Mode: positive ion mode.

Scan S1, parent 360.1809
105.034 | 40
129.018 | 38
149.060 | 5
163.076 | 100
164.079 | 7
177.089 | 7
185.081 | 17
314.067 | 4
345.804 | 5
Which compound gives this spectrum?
Likely formula C20H22O5 ([M+NH4]+, ion C20H26NO5+). Class: Benzene and substituted derivatives. Elutes at 168 s.
Candidates for C20H22O5 [M+NH4]+, with the chance of each: 30% Di(propylene glycol) dibenzoate, CC(COCC(C)OC(=O)c1ccccc1)OC(=O)c1ccccc1; 14% 2-(2-benzoyloxypropoxy)propyl benzoate, CC(COC(=O)c1ccccc1)OCC(C)OC(=O)c1ccccc1; 8% 3-(3-benzoyloxypropoxy)propyl benzoate, O=C(OCCCOCCCOC(=O)c1ccccc1)c1ccccc1; 7% 2-(1-benzoyloxypropan-2-yloxy)propyl benzoate, CC(COC(=O)c1ccccc1)OC(C)COC(=O)c1ccccc1; 41% something else
Annotated peaks: 185.081 = C9H13O4+; 163.076 = C10H11O2+; 149.060 = C9H9O2+; 129.018 = C5H5O4+; 105.034 = C7H5O+

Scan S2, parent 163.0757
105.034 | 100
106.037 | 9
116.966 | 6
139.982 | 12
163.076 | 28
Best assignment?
The ion is C10H11O2+. Possibly formed in the source. Elutes at 201 s.
Annotated peaks: 163.076 = precursor; 105.034 = C7H5O+

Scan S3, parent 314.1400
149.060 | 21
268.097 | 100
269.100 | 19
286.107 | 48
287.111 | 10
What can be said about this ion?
Best structure, with high confidence: Coumarin 314, CCOC(=O)c1cc2cc3c4c(c2oc1=O)CCCN4CCC3 (C18H19NO4, [M+H]+). Class: Coumarins and derivatives. Elutes at 224 s.
Candidates for C18H19NO4 [M+H]+, with the chance of each: 95% Coumarin 314, CCOC(=O)c1cc2cc3c4c(c2oc1=O)CCCN4CCC3; 5% something else
Annotated peaks: 286.107 = C16H16NO4+; 268.097 = C16H14NO3+; 149.060 = C9H9O2+

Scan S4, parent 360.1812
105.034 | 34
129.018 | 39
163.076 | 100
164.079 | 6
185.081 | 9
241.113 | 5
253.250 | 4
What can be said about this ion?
Likely formula C20H22O5 ([M+NH4]+, ion C20H26NO5+). Class: Benzene and substituted derivatives. Elutes at 188 s.
Candidates for C20H22O5 [M+NH4]+, with the chance of each: 30% Di(propylene glycol) dibenzoate, CC(COCC(C)OC(=O)c1ccccc1)OC(=O)c1ccccc1; 14% 2-(2-benzoyloxypropoxy)propyl benzoate, CC(COC(=O)c1ccccc1)OCC(C)OC(=O)c1ccccc1; 8% 3-(3-benzoyloxypropoxy)propyl benzoate, O=C(OCCCOCCCOC(=O)c1ccccc1)c1ccccc1; 7% 2-(1-benzoyloxypropan-2-yloxy)propyl benzoate, CC(COC(=O)c1ccccc1)OC(C)COC(=O)c1ccccc1; 41% something else
Annotated peaks: 185.081 = C9H13O4+; 163.076 = C10H11O2+; 129.018 = C5H5O4+; 105.034 = C7H5O+

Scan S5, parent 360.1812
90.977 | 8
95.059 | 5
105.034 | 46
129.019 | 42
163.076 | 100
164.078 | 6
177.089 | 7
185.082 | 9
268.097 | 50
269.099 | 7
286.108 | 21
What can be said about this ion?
The ion is C20H26NO5+. Class: Benzene and substituted derivatives. Elutes at 220 s.
Annotated peaks: 286.108 = C16H16NO4+; 185.082 = C9H13O4+; 163.076 = C10H11O2+; 129.019 = C5H5O4+; 105.034 = C7H5O+

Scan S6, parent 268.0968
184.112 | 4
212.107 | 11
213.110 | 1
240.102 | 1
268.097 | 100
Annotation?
The ion is C16H14NO3+. Class: Coumarins and derivatives. Possibly formed in the source. Elutes at 212 s.
Annotated peaks: 268.097 = precursor; 240.102 = C15H14NO2+; 212.107 = C14H14NO+; 184.112 = C13H14N+

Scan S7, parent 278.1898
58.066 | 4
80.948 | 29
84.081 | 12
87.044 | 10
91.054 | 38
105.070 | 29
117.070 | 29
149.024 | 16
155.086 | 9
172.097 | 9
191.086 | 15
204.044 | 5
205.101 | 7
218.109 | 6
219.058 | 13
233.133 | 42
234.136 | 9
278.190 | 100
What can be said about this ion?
The ion is C20H24N+. Class: Dibenzocycloheptenes. Elutes at 216 s.
Annotated peaks: 278.190 = precursor; 233.133 = C18H17+; 218.109 = C17H14+•; 205.101 = C16H13+; 191.086 = C15H11+; 155.086 = C12H11+; 117.070 = C9H9+; 105.070 = C8H9+; 91.054 = C7H7+; 84.081 = C5H10N+; 58.066 = C3H8N+

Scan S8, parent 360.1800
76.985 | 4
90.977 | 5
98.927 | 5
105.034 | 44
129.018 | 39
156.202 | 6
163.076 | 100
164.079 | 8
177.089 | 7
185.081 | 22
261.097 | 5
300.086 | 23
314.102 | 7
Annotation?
Likely formula C20H22O5 ([M+NH4]+, ion C20H26NO5+). Class: Benzene and substituted derivatives. Elutes at 178 s.
Candidates for C20H22O5 [M+NH4]+, with the chance of each: 30% Di(propylene glycol) dibenzoate, CC(COCC(C)OC(=O)c1ccccc1)OC(=O)c1ccccc1; 14% 2-(2-benzoyloxypropoxy)propyl benzoate, CC(COC(=O)c1ccccc1)OCC(C)OC(=O)c1ccccc1; 8% 3-(3-benzoyloxypropoxy)propyl benzoate, O=C(OCCCOCCCOC(=O)c1ccccc1)c1ccccc1; 7% 2-(1-benzoyloxypropan-2-yloxy)propyl benzoate, CC(COC(=O)c1ccccc1)OC(C)COC(=O)c1ccccc1; 41% something else
Annotated peaks: 185.081 = C9H13O4+; 163.076 = C10H11O2+; 129.018 = C5H5O4+; 105.034 = C7H5O+

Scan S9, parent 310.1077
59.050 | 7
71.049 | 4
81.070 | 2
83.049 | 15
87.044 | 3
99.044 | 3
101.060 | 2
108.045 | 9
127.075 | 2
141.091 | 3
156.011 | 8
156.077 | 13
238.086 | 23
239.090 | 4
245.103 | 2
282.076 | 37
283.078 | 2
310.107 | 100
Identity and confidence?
Tentative composition C18H16NO4+. Elutes at 201 s.
Candidates for C18H15NO4 [M+H]+, with the chance of each: 8% ethyl 4-(1,3-dioxo-4H-isoquinolin-2-yl)benzoate, CCOC(=O)c1ccc(N2C(=O)Cc3ccccc3C2=O)cc1; 3% ethyl 4-[(2-oxochromen-4-yl)amino]benzoate, CCOC(=O)c1ccc(Nc2cc(=O)oc3ccccc23)cc1; 89% something else
Annotated peaks: 310.107 = precursor; 282.076 = C16H12NO4+; 238.086 = C15H12NO2+; 108.045 = C6H6NO+; 101.060 = C5H9O2+; 99.044 = C5H7O2+; 87.044 = C4H7O2+; 83.049 = C5H7O+; 81.070 = C6H9+; 71.049 = C4H7O+; 59.050 = C3H7O+

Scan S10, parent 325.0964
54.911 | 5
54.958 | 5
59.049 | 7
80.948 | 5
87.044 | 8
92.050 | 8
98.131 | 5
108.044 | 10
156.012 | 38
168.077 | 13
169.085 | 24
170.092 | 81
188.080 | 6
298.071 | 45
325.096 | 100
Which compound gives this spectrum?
Likely formula C13H16N4O4S ([M+H]+, ion C13H17N4O4S+). Class: Benzene and substituted derivatives. Elutes at 186 s.
Candidates for C13H16N4O4S [M+H]+, with the chance of each: 23% COc1cc(N(C)S(=O)(=O)c2ccc(N)cc2)nc(OC)n1; 5% COc1cc(OC)nc(N(C)S(=O)(=O)c2ccc(N)cc2)n1; 72% something else
Annotated peaks: 325.096 = precursor; 170.092 = C7H12N3O2+; 169.085 = C7H11N3O2+•; 168.077 = C7H10N3O2+; 156.012 = C6H6NO2S+; 108.044 = C6H6NO+; 92.050 = C6H6N+; 87.044 = C4H7O2+; 59.049 = C3H7O+

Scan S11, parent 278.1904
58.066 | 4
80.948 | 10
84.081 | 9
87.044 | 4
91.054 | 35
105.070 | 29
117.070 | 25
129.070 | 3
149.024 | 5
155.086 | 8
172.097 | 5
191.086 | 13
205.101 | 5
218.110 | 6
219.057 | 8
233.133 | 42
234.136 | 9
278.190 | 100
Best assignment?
The ion is C20H24N+. Class: Dibenzocycloheptenes. Elutes at 192 s.
Annotated peaks: 278.190 = precursor; 233.133 = C18H17+; 218.110 = C17H14+•; 205.101 = C16H13+; 191.086 = C15H11+; 155.086 = C12H11+; 129.070 = C10H9+; 117.070 = C9H9+; 105.070 = C8H9+; 91.054 = C7H7+; 84.081 = C5H10N+; 58.066 = C3H8N+

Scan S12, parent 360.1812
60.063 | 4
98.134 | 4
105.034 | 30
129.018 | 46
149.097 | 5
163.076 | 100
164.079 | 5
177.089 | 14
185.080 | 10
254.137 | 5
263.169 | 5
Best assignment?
Likely formula C20H22O5 ([M+NH4]+, ion C20H26NO5+). Class: Benzene and substituted derivatives. Elutes at 208 s.
Candidates for C20H22O5 [M+NH4]+, with the chance of each: 30% Di(propylene glycol) dibenzoate, CC(COCC(C)OC(=O)c1ccccc1)OC(=O)c1ccccc1; 14% 2-(2-benzoyloxypropoxy)propyl benzoate, CC(COC(=O)c1ccccc1)OCC(C)OC(=O)c1ccccc1; 8% 3-(3-benzoyloxypropoxy)propyl benzoate, O=C(OCCCOCCCOC(=O)c1ccccc1)c1ccccc1; 7% 2-(1-benzoyloxypropan-2-yloxy)propyl benzoate, CC(COC(=O)c1ccccc1)OC(C)COC(=O)c1ccccc1; 41% something else
Annotated peaks: 185.080 = C9H13O4+; 163.076 = C10H11O2+; 149.097 = C10H13O+; 129.018 = C5H5O4+; 105.034 = C7H5O+

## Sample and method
Species: Homo sapiens
Acquired on: Q Exactive
This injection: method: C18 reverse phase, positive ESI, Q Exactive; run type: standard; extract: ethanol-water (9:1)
